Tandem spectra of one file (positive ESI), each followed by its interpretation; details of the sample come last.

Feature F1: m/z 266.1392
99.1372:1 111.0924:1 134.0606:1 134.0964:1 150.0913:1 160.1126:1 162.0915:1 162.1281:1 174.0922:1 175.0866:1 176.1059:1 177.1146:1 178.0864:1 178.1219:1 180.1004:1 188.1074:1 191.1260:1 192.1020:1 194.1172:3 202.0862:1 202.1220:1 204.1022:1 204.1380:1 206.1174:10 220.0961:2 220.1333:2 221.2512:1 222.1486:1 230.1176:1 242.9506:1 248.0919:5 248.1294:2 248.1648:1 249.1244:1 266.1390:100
The ion is C14H20NO4+. Confidence 0.96. Elutes at 0.8 min.
Peak assignments: 266.1390 C14H20NO4+ precursor | 248.1294 C14H18NO3+ (H2O lost) | 230.1176 C14H16NO2+ (2 H2O lost) | 222.1486 C13H20NO2+ (CO2 lost) | 220.1333 C13H18NO2+ (CH2O2 lost) | 206.1174 C12H16NO2+ (C2H4O2 lost) | 204.1380 C13H18NO+ (CH2O3 lost) | 204.1022 C12H14NO2+ (C2H6O2 lost) | 202.0862 C12H12NO2+ (C2H8O2 lost) | 194.1172 C11H16NO2+ (C3H4O2 lost) | 192.1020 C11H14NO2+ (C3H6O2 lost) | 188.1074 C12H14NO+ (C2H6O3 lost) | 178.0864 C10H12NO2+ (C4H8O2 lost) | 174.0922 C11H12NO+ (C3H8O3 lost) | 162.1281 C11H16N+ (C3H4O4 lost) | 162.0915 C10H12NO+ (C4H8O3 lost) | 160.1126 C11H14N+ (C3H6O4 lost) | 150.0913 C9H12NO+ (C5H8O3 lost) | 134.0964 C9H12N+ (C5H8O4 lost) | 134.0606 C8H8NO+ (C6H12O3 lost)

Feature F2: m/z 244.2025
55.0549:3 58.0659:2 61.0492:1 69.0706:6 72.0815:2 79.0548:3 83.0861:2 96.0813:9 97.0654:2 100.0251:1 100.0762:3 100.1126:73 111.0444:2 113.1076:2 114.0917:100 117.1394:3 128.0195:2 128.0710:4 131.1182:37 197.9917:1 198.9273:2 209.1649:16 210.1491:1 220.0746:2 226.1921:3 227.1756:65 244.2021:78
The ion is C12H26N3O2+. Confidence 1.00. Elutes at 0.9 min.
Peak assignments: 244.2021 C12H26N3O2+ precursor | 227.1756 C12H23N2O2+ (NH3 lost) | 209.1649 C12H21N2O+ (H2O + NH3 lost) | 131.1182 C6H15N2O+ (C6H11NO lost) | 128.0710 C6H10NO2+ (C6H16N2 lost) | 114.0917 C6H12NO+ (C6H14N2O lost) | 100.1126 C6H14N+ (C6H12N2O2 lost) | 96.0813 C6H10N+ (C6H16N2O2 lost) | 69.0706 C5H9+ (C7H17N3O2 lost)

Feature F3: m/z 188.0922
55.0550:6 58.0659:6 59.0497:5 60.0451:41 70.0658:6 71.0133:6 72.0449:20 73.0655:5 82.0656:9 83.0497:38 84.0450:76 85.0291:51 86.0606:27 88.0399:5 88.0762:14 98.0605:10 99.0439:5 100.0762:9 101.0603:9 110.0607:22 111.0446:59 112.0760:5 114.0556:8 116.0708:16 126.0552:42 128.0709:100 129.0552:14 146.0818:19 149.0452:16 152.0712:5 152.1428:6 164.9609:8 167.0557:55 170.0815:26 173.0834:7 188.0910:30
The ion is C8H14NO4+. Class: Organooxygen compounds. Confidence 1.00. Elutes at 0.9 min.
Peak assignments: 188.0910 C8H14NO4+ precursor | 170.0815 C8H12NO3+ (H2O lost) | 152.0712 C8H10NO2+ (2 H2O lost) | 146.0818 C6H12NO3+ (C2H2O lost) | 129.0552 C6H9O3+ (C2H5NO lost) | 128.0709 C6H10NO2+ (C2H4O2 lost) | 126.0552 C6H8NO2+ (C2H6O2 lost) | 116.0708 C5H10NO2+ (C3H4O2 lost) | 114.0556 C5H8NO2+ (C3H6O2 lost) | 112.0760 C6H10NO+ (C2H4O3 lost) | 111.0446 C6H7O2+ (C2H7NO2 lost) | 110.0607 C6H8NO+ (C2H6O3 lost) | 101.0603 C5H9O2+ (C3H5NO2 lost) | 100.0762 C5H10NO+ (C3H4O3 lost) | 99.0439 C5H7O2+ (C3H7NO2 lost) | 98.0605 C5H8NO+ (C3H6O3 lost) | 88.0762 C4H10NO+ (C4H4O3 lost) | 88.0399 C3H6NO2+ (C5H8O2 lost) | 86.0606 C4H8NO+ (C4H6O3 lost) | 85.0291 C4H5O2+ (C4H9NO2 lost) | 84.0450 C4H6NO+ (C4H8O3 lost) | 83.0497 C5H7O+ (C3H7NO3 lost) | 82.0656 C5H8N+ (C3H6O4 lost) | 73.0655 C4H9O+ (C4H5NO3 lost) | 72.0449 C3H6NO+ (C5H8O3 lost) | 71.0133 C3H3O2+ (C5H11NO2 lost) | 70.0658 C4H8N+ (C4H6O4 lost) | 60.0451 C2H6NO+ (C6H8O3 lost) | 59.0497 C3H7O+ (C5H7NO3 lost) | 58.0659 C3H8N+ (C5H6O4 lost) | 55.0550 C4H7+ (C4H7NO4 lost)

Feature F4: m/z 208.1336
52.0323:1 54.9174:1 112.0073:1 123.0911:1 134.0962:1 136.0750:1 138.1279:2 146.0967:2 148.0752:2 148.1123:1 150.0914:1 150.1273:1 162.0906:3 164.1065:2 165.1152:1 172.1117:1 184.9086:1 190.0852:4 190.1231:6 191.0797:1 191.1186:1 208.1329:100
The ion is C12H18NO2+. Confidence 0.96. Elutes at 0.9 min.
Peak assignments: 208.1329 C12H18NO2+ precursor | 190.1231 C12H16NO+ (H2O lost) | 172.1117 C12H14N+ (2 H2O lost) | 165.1152 C10H15NO+• | 164.1065 C10H14NO+ (C2H4O lost) | 150.1273 C10H16N+ (C2H2O2 lost) | 150.0914 C9H12NO+ (C3H6O lost) | 148.1123 C10H14N+ (C2H4O2 lost) | 148.0752 C9H10NO+ (C3H8O lost) | 146.0967 C10H12N+ (C2H6O2 lost) | 138.1279 C9H16N+ (C3H2O2 lost) | 134.0962 C9H12N+ (C3H6O2 lost)

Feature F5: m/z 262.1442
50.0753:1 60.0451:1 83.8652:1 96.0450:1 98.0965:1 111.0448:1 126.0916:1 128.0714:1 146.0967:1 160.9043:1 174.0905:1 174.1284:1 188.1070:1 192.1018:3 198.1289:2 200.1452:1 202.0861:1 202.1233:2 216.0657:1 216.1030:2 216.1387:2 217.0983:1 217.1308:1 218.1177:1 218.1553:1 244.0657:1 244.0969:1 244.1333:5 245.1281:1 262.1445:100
The ion is C15H20NO3+. Confidence 0.99. Elutes at 1.0 min.
Peak assignments: 262.1445 C15H20NO3+ precursor | 244.1333 C15H18NO2+ (H2O lost) | 218.1553 C14H20NO+ (CO2 lost) | 218.1177 C13H16NO2+ (C2H4O lost) | 216.1387 C14H18NO+ (CH2O2 lost) | 216.1030 C13H14NO2+ (C2H6O lost) | 202.1233 C13H16NO+ (C2H4O2 lost) | 202.0861 C12H12NO2+ (C3H8O lost) | 198.1289 C14H16N+ (CH2O2 + H2O lost) | 192.1018 C11H14NO2+ (C4H6O lost) | 188.1070 C12H14NO+ (C3H6O2 lost) | 174.1284 C12H16N+ (C3H4O3 lost) | 146.0967 C10H12N+ (C5H8O3 lost) | 128.0714 C6H10NO2+ (C9H10O lost) | 126.0916 C7H12NO+ (C8H8O2 lost) | 111.0448 C6H7O2+ (C9H13NO lost) | 98.0965 C6H12N+ (C9H8O3 lost) | 96.0450 C5H6NO+ (C10H14O2 lost) | 60.0451 C2H6NO+
Ranked candidates for C15H19NO3 [M+H]+: O=C1C=C2C(CCN3C(=O)CC4CCCCC243)CO1 0.14 | CC1=C2C3OC(=O)C(C)C3CCC2(C)C=CC1=NO 0.06 | CC1=C2CC34OC3(C)CC3NC34C(C)CC2OC1=O 0.04 | O=C1C=C2CCN3C(=O)CC4CCCCC43C2CO1 0.04 | not listed 0.72

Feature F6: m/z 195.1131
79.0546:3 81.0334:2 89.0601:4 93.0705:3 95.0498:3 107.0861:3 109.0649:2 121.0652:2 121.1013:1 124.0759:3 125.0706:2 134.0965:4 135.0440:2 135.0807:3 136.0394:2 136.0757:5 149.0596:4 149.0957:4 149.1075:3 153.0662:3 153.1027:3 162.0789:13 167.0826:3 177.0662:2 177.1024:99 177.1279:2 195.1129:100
The ion is C10H15N2O2+. Confidence 1.00. Elutes at 1.0 min.
Peak assignments: 195.1129 C10H15N2O2+ precursor | 177.1024 C10H13N2O+ (H2O lost) | 162.0789 C9H10N2O+• | 136.0757 C8H10NO+ (C2H5NO lost) | 134.0965 C9H12N+ (CH3NO2 lost)

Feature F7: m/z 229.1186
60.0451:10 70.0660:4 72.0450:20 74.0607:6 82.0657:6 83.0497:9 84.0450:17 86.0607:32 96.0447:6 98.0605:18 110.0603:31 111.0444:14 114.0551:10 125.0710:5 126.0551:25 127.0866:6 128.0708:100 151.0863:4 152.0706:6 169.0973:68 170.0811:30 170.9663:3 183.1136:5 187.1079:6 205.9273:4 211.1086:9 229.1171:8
The ion is C10H17N2O4+. Confidence 1.00. Elutes at 1.0 min.
Peak assignments: 229.1171 C10H17N2O4+ precursor | 211.1086 C10H15N2O3+ (H2O lost) | 187.1079 C8H15N2O3+ (C2H2O lost) | 183.1136 C9H15N2O2+ (CH2O2 lost) | 170.0811 C8H12NO3+ (C2H5NO lost) | 169.0973 C8H13N2O2+ (C2H4O2 lost) | 152.0706 C8H10NO2+ (C2H7NO2 lost) | 128.0708 C6H10NO2+ (C4H7NO2 lost) | 127.0866 C6H11N2O+ (C4H6O3 lost) | 126.0551 C6H8NO2+ (C4H9NO2 lost) | 125.0710 C6H9N2O+ (C4H8O3 lost) | 114.0551 C5H8NO2+ (C5H9NO2 lost) | 111.0444 C6H7O2+ (C4H10N2O2 lost) | 110.0603 C6H8NO+ (C4H9NO3 lost) | 98.0605 C5H8NO+ (C5H9NO3 lost) | 96.0447 C5H6NO+ (C5H11NO3 lost) | 86.0607 C4H8NO+ (C6H9NO3 lost) | 84.0450 C4H6NO+ (C6H11NO3 lost) | 83.0497 C5H7O+ (C5H10N2O3 lost) | 82.0657 C5H8N+ (C5H9NO4 lost) | 74.0607 C3H8NO+ (C7H9NO3 lost) | 72.0450 C3H6NO+ (C7H11NO3 lost) | 60.0451 C2H6NO+ (C8H11NO3 lost)
Ranked candidates for C10H18N2O5 [M+H-H2O]+: CC(=O)NC1C(O)OC(C)C(O)C1NC(C)=O 0.07 | 2,4-diacetamido-2,4,6-trideoxy-altrose, CC(=O)NC1C(C)OC(O)C(NC(C)=O)C1O 0.05 | not listed 0.88

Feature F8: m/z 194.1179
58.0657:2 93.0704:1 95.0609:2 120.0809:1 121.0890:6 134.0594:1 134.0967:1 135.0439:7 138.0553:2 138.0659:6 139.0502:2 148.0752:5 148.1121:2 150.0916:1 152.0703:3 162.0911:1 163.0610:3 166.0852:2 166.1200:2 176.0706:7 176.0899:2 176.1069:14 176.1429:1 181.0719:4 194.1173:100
The ion is C11H16NO2+. Confidence 0.94. Elutes at 1.0 min.
Peak assignments: 194.1173 C11H16NO2+ precursor | 176.1069 C11H14NO+ (H2O lost) | 162.0911 C10H12NO+ (CH4O lost) | 152.0703 C8H10NO2+ (C3H6 lost) | 150.0916 C9H12NO+ (C2H4O lost) | 148.1121 C10H14N+ (CH2O2 lost) | 148.0752 C9H10NO+ (C2H6O lost) | 138.0553 C7H8NO2+ (C4H8 lost) | 135.0439 C8H7O2+ (C3H9N lost) | 134.0967 C9H12N+ (C2H4O2 lost) | 121.0890 C8H11N+• | 120.0809 C8H10N+ (C3H6O2 lost) | 93.0704 C7H9+ (C4H7NO2 lost) | 58.0657 C3H8N+ (C8H8O2 lost)

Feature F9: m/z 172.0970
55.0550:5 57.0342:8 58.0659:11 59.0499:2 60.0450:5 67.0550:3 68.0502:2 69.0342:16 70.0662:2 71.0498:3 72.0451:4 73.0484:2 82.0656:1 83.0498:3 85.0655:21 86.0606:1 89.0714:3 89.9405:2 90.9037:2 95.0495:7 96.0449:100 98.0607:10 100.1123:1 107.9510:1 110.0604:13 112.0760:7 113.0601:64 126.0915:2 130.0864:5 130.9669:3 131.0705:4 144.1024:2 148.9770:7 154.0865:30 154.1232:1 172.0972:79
The ion is C8H14NO3+. Confidence 0.99. Elutes at 1.1 min.
Peak assignments: 172.0972 C8H14NO3+ precursor | 154.0865 C8H12NO2+ (H2O lost) | 131.0705 C6H11O3+ (C2H3N lost) | 130.0864 C6H12NO2+ (C2H2O lost) | 113.0601 C6H9O2+ (C2H5NO lost) | 112.0760 C6H10NO+ (C2H4O2 lost) | 110.0604 C6H8NO+ (C2H6O2 lost) | 98.0607 C5H8NO+ (C3H6O2 lost) | 96.0449 C5H6NO+ (C3H8O2 lost) | 95.0495 C6H7O+ (C2H7NO2 lost) | 85.0655 C5H9O+ (C3H5NO2 lost) | 72.0451 C3H6NO+ (C5H8O2 lost) | 69.0342 C4H5O+ (C4H9NO2 lost) | 60.0450 C2H6NO+ (C6H8O2 lost) | 58.0659 C3H8N+ (C5H6O3 lost) | 57.0342 C3H5O+ (C5H9NO2 lost) | 55.0550 C4H7+ (C4H7NO3 lost)

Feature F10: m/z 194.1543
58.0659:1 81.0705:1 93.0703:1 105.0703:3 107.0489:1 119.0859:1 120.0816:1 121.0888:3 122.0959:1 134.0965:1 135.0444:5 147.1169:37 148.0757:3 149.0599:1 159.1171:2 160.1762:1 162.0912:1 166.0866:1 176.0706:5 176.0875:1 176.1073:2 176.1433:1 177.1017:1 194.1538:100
The ion is C12H20NO+. Confidence 0.91. Elutes at 1.1 min.
Peak assignments: 194.1538 C12H20NO+ precursor | 159.1171 C12H15+ (H2O + NH3 lost) | 147.1169 C11H15+ (CH5NO lost) | 105.0703 C8H9+ (C4H11NO lost)

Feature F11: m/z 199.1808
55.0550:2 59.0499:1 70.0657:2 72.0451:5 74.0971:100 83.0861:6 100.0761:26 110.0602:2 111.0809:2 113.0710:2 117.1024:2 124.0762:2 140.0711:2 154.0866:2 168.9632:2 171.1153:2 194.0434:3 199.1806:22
Likely formula C11H22N2O ([M+H]+, ion C11H23N2O+). Class: Organic carbonic acids and derivatives. Confidence 0.95. Elutes at 1.2 min.
Peak assignments: 199.1806 C11H23N2O+ precursor | 100.0761 C5H10NO+ (C6H13N lost) | 83.0861 C6H11+ (C5H12N2O lost) | 74.0971 C4H12N+ (C7H11NO lost) | 72.0451 C3H6NO+ (C8H17N lost)
Ranked candidates for C11H22N2O [M+H]+: 3-cyclohexyl-1,1-diethylurea, CCN(CC)C(=O)NC1CCCCC1 0.20 | not listed 0.80

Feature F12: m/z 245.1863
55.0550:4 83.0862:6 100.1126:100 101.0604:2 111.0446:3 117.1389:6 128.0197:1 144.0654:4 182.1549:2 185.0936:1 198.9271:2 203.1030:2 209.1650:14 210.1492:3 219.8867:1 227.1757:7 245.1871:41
Likely formula C12H24N2O3 ([M+H]+, ion C12H25N2O3+). Confidence 0.99. Elutes at 1.2 min.
Peak assignments: 245.1871 C12H25N2O3+ precursor | 227.1757 C12H23N2O2+ (H2O lost) | 209.1650 C12H21N2O+ (2 H2O lost) | 117.1389 C6H17N2+ (C6H8O3 lost) | 100.1126 C6H14N+ (C6H11NO3 lost) | 83.0862 C6H11+ (C6H14N2O3 lost)
Ranked candidates for C12H24N2O3 [M+H]+: 6-(6-aminohexylamino)-6-oxohexanoic acid, NCCCCCCNC(=O)CCCCC(=O)O (in silico) 0.22 | not listed 0.78

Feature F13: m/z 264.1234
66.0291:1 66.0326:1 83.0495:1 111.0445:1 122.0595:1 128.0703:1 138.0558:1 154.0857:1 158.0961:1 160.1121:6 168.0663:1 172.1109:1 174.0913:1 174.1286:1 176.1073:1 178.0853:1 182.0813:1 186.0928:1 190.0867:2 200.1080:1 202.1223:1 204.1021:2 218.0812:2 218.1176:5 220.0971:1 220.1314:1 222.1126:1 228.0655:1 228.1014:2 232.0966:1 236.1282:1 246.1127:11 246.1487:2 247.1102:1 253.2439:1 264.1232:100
Likely formula C14H17NO4 ([M+H]+, ion C14H18NO4+). Confidence 0.74. Elutes at 1.3 min.
Peak assignments: 264.1232 C14H18NO4+ precursor | 246.1127 C14H16NO3+ (H2O lost) | 236.1282 C13H18NO3+ (CO lost) | 232.0966 C13H14NO3+ (CH4O lost) | 222.1126 C12H16NO3+ (C2H2O lost) | 220.0971 C12H14NO3+ (C2H4O lost) | 218.1176 C13H16NO2+ (CH2O2 lost) | 218.0812 C12H12NO3+ (C2H6O lost) | 204.1021 C12H14NO2+ (C2H4O2 lost) | 202.1223 C13H16NO+ (CH2O3 lost) | 200.1080 C13H14NO+ (CH2O2 + H2O lost) | 190.0867 C11H12NO2+ (C3H6O2 lost) | 186.0928 C12H12NO+ (C2H6O3 lost) | 182.0813 C9H12NO3+ (C5H6O lost) | 176.1073 C11H14NO+ (C3H4O3 lost) | 174.1286 C12H16N+ (C2H2O4 lost) | 174.0913 C11H12NO+ (C3H6O3 lost) | 168.0663 C8H10NO3+ (C6H8O lost) | 160.1121 C11H14N+ (C3H4O4 lost) | 158.0961 C11H12N+ (C3H6O4 lost) | 138.0558 C7H8NO2+ (C7H10O2 lost) | 128.0703 C6H10NO2+ (C8H8O2 lost) | 122.0595 C7H8NO+ (C7H10O3 lost) | 111.0445 C6H7O2+ (C8H11NO2 lost) | 83.0495 C5H7O+ (C9H11NO3 lost)

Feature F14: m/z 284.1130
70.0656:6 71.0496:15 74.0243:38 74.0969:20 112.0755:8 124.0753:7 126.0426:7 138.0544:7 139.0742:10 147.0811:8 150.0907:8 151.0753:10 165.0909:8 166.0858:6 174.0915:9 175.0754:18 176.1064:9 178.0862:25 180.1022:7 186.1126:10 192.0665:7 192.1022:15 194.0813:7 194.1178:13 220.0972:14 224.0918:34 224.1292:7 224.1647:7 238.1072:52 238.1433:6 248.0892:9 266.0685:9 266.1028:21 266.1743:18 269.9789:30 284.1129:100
Likely formula C13H17NO6 ([M+H]+, ion C13H18NO6+). Confidence 0.94. Elutes at 1.3 min.
Peak assignments: 284.1129 C13H18NO6+ precursor | 266.1028 C13H16NO5+ (H2O lost) | 238.1072 C12H16NO4+ (CH2O2 lost) | 224.0918 C11H14NO4+ (C2H4O2 lost) | 220.0972 C12H14NO3+ (CH2O2 + H2O lost) | 194.1178 C11H16NO2+ (C2H2O4 lost) | 194.0813 C10H12NO3+ (C3H6O3 lost) | 192.1022 C11H14NO2+ (C2H4O4 lost) | 192.0665 C10H10NO3+ (C3H8O3 lost) | 186.1126 C9H16NO3+ (C4H2O3 lost) | 180.1022 C10H14NO2+ (C3H4O4 lost) | 178.0862 C10H12NO2+ (C3H6O4 lost) | 175.0754 C11H11O2+ (C2H7NO4 lost) | 174.0915 C11H12NO+ (C2H6O5 lost) | 165.0909 C10H13O2+ (C3H5NO4 lost) | 151.0753 C9H11O2+ (C4H7NO4 lost) | 147.0811 C10H11O+ (C3H7NO5 lost) | 138.0544 C7H8NO2+ (C6H10O4 lost) | 124.0753 C7H10NO+ (C6H8O5 lost) | 112.0755 C6H10NO+ (C7H8O5 lost) | 74.0969 C4H12N+ | 74.0243 C2H4NO2+ | 71.0496 C4H7O+ | 70.0656 C4H8N+
Ranked candidates for C13H17NO6 [M+H]+: CC1(C)CC(=O)C(C=NC(CC(=O)O)C(=O)O)C(=O)C1 0.10 | CC(=CC=CC(=O)O)C1CNC(C(=O)O)C1CC(=O)O (in silico) 0.09 | not listed 0.81

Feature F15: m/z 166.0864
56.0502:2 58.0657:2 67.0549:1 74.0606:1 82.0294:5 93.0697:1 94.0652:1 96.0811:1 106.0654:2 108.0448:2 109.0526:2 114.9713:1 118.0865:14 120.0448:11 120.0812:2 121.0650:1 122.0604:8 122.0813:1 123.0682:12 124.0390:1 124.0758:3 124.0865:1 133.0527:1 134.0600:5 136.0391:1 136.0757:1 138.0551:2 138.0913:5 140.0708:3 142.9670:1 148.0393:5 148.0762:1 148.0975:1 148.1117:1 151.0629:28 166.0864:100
The ion is C9H12NO2+. Confidence 1.00. Elutes at 1.3 min.
Peak assignments: 166.0864 C9H12NO2+ precursor | 151.0629 C8H9NO2+• | 140.0708 C7H10NO2+ (C2H2 lost) | 138.0913 C8H12NO+ (CO lost) | 138.0551 C7H8NO2+ (C2H4 lost) | 136.0391 C7H6NO2+ (C2H6 lost) | 134.0600 C8H8NO+ (CH4O lost) | 124.0758 C7H10NO+ (C2H2O lost) | 123.0682 C7H9NO+• | 122.0604 C7H8NO+ (C2H4O lost) | 121.0650 C8H9O+ (CH3NO lost) | 120.0812 C8H10N+ (CH2O2 lost) | 120.0448 C7H6NO+ (C2H6O lost) | 108.0448 C6H6NO+ (C3H6O lost) | 106.0654 C7H8N+ (C2H4O2 lost) | 82.0294 C4H4NO+ (C5H8O lost) | 67.0549 C5H7+ (C4H5NO2 lost) | 58.0657 C3H8N+ (C6H4O2 lost) | 56.0502 C3H6N+ (C6H6O2 lost)

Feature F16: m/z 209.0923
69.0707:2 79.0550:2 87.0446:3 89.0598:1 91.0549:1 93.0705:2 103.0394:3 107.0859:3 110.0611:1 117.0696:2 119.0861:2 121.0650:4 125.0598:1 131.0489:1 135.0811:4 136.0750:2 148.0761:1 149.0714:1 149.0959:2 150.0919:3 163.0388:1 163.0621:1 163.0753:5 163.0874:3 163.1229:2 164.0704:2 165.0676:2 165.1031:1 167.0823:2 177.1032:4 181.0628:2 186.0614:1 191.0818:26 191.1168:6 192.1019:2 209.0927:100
The ion is C10H13N2O3+. Confidence 1.00. Elutes at 1.3 min.
Peak assignments: 209.0927 C10H13N2O3+ precursor | 191.0818 C10H11N2O2+ (H2O lost) | 167.0823 C8H11N2O2+ (C2H2O lost) | 165.1031 C9H13N2O+ (CO2 lost) | 164.0704 C9H10NO2+ (CH3NO lost) | 163.0874 C9H11N2O+ (CH2O2 lost) | 163.0388 C9H7O3+ (CH6N2 lost) | 150.0919 C9H12NO+ (CHNO2 lost) | 149.0714 C8H9N2O+ (C2H4O2 lost) | 148.0761 C9H10NO+ (CH3NO2 lost) | 135.0811 C9H11O+ (CH2N2O2 lost) | 131.0489 C9H7O+ (CH6N2O2 lost) | 125.0598 C7H9O2+ (C3H4N2O lost) | 121.0650 C8H9O+ (C2H4N2O2 lost) | 119.0861 C9H11+ (CH2N2O3 lost) | 117.0696 C9H9+ (CH4N2O3 lost) | 110.0611 C6H8NO+ (C4H5NO2 lost) | 107.0859 C8H11+ (C2H2N2O3 lost) | 103.0394 C4H7O3+ (C6H6N2 lost) | 93.0705 C7H9+ (C3H4N2O3 lost) | 91.0549 C7H7+ (C3H6N2O3 lost) | 89.0598 C4H9O2+ (C6H4N2O lost) | 87.0446 C4H7O2+ (C6H6N2O lost) | 79.0550 C6H7+ (C4H6N2O3 lost) | 69.0707 C5H9+ (C5H4N2O3 lost)
Ranked candidates for C10H12N2O3 [M+H]+: Allobarbital, C=CCC1(CC=C)C(=O)NC(=O)NC1=O 0.36 | not listed 0.64

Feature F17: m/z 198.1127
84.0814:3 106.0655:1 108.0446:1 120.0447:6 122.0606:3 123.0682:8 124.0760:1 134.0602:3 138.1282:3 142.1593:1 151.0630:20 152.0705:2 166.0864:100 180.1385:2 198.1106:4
Likely formula C10H15NO3 ([M+H]+, ion C10H16NO3+). Confidence 0.97. Elutes at 1.3 min.
Peak assignments: 166.0864 C9H12NO2+ (CH4O lost) | 151.0630 C8H9NO2+• | 120.0447 C7H6NO+ (C3H10O2 lost)

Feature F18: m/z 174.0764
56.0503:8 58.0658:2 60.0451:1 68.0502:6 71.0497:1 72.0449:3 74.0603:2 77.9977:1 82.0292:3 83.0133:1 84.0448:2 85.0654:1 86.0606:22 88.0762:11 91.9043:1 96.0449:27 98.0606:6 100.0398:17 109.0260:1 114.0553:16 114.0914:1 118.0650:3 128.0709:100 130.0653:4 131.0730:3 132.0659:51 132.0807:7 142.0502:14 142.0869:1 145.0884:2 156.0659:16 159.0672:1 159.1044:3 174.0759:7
Likely formula C7H11NO4 ([M+H]+, ion C7H12NO4+). Confidence 0.98. Elutes at 1.4 min.
Peak assignments: 174.0759 C7H12NO4+ precursor | 156.0659 C7H10NO3+ (H2O lost) | 142.0502 C6H8NO3+ (CH4O lost) | 132.0659 C5H10NO3+ (C2H2O lost) | 128.0709 C6H10NO2+ (CH2O2 lost) | 114.0553 C5H8NO2+ (C2H4O2 lost) | 100.0398 C4H6NO2+ (C3H6O2 lost) | 98.0606 C5H8NO+ (C2H4O3 lost) | 96.0449 C5H6NO+ (C2H6O3 lost) | 88.0762 C4H10NO+ (C3H2O3 lost) | 86.0606 C4H8NO+ (C3H4O3 lost) | 68.0502 C4H6N+ (C3H6O4 lost) | 56.0503 C3H6N+ (C4H6O4 lost)

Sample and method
Source given for the study: environmental samples
Acquired on: Q Exactive HF
Preparation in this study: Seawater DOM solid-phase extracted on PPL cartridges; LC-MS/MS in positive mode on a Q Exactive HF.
Sample metadata: setting: incubation experiment E1; material: seawater dissolved organic matter; extract: PPL solid-phase extraction; method: LC-MS/MS positive mode, Q Exactive HF
Title: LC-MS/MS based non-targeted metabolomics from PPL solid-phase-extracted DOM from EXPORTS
Tags: DOM, LC-MS/MS
Accession: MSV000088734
